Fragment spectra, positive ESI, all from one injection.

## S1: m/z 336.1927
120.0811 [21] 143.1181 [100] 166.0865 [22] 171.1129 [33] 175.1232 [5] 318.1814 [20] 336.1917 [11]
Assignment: Likely formula C17H25N3O4 ([M+H]+, ion C17H26N3O4+). tR 211 s.
Ranked candidates for C17H25N3O4 [M+H]+: Gly-Leu-Phe, CC(C)CC(NC(=O)CN)C(=O)NC(Cc1ccccc1)C(=O)O: 10% | Leu-Gly-Phe, CC(C)CC(N)C(=O)NCC(=O)NC(Cc1ccccc1)C(=O)O: 5% | Val-Ala-Phe, CC(NC(=O)C(N)C(C)C)C(=O)NC(Cc1ccccc1)C(=O)O: 4% | other: 81%
Peaks: 120.0811 C8H10N+ | 143.1181 C7H15N2O+ | 166.0865 C9H12NO2+ | 171.1129 C8H15N2O2+ | 175.1232 C11H15N2+ | 318.1814 C17H24N3O3+ | 336.1917 C17H26N3O4+ (precursor)

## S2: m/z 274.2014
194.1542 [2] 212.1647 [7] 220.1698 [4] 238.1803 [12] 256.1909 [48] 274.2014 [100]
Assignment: Likely formula C14H27NO4 ([M+H]+, ion C14H28NO4+). tR 212 s.
Peaks: 194.1542 C12H20NO+ | 212.1647 C12H22NO2+ | 220.1698 C14H22NO+ | 238.1803 C14H24NO2+ | 256.1909 C14H26NO3+ | 274.2014 C14H28NO4+ (precursor)

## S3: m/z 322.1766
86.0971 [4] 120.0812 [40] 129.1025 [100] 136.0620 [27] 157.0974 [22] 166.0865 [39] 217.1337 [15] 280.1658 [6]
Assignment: Likely formula C16H23N3O4 ([M+H]+, ion C16H24N3O4+). tR 212 s.
Peaks: 86.0971 C5H12N+ | 120.0812 C8H10N+ | 129.1025 C6H13N2O+ | 157.0974 C7H13N2O2+ | 166.0865 C9H12NO2+ | 217.1337 C13H17N2O+ | 280.1658 C14H22N3O3+

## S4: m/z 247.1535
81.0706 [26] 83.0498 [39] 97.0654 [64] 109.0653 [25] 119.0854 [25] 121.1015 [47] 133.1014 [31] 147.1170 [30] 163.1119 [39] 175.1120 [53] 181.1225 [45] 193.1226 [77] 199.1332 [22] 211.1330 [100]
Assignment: C12H23O5+ fits the precursor and fragments; [M+H]+ of C12H22O5. Structure not assigned. tR 214 s.
Peaks: 81.0706 C6H9+ | 83.0498 C5H7O+ | 97.0654 C6H9O+ | 109.0653 C7H9O+ | 119.0854 C9H11+ | 121.1015 C9H13+ | 133.1014 C10H13+ | 147.1170 C11H15+ | 163.1119 C11H15O+ | 175.1120 C12H15O+ | 181.1225 C11H17O2+ | 193.1226 C12H17O2+ | 199.1332 C11H19O3+ | 211.1330 C12H19O3+

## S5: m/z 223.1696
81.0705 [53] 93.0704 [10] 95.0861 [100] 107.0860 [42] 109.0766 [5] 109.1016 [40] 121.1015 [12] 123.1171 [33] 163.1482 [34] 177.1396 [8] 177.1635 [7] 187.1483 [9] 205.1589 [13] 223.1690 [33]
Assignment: Composition C14H23O2+; not identified further. tR 215 s.
Peaks: 81.0705 C6H9+ | 93.0704 C7H9+ | 95.0861 C7H11+ | 107.0860 C8H11+ | 109.1016 C8H13+ | 121.1015 C9H13+ | 123.1171 C9H15+ | 163.1482 C12H19+ | 177.1635 C13H21+ | 187.1483 C14H19+ | 205.1589 C14H21O+ | 223.1690 C14H23O2+ (precursor)

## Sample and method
Organism or sample type: Mus musculus
Acquired on: Q Exactive
Study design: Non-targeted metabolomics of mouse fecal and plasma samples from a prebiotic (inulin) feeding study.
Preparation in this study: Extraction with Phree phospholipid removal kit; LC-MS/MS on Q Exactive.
Run details: treatment: inulin prebiotic; material: feces; extract: Phree phospholipid removal kit
Study: Plasma and Fecal Samples
Tags: metabolomics, plasma
Repository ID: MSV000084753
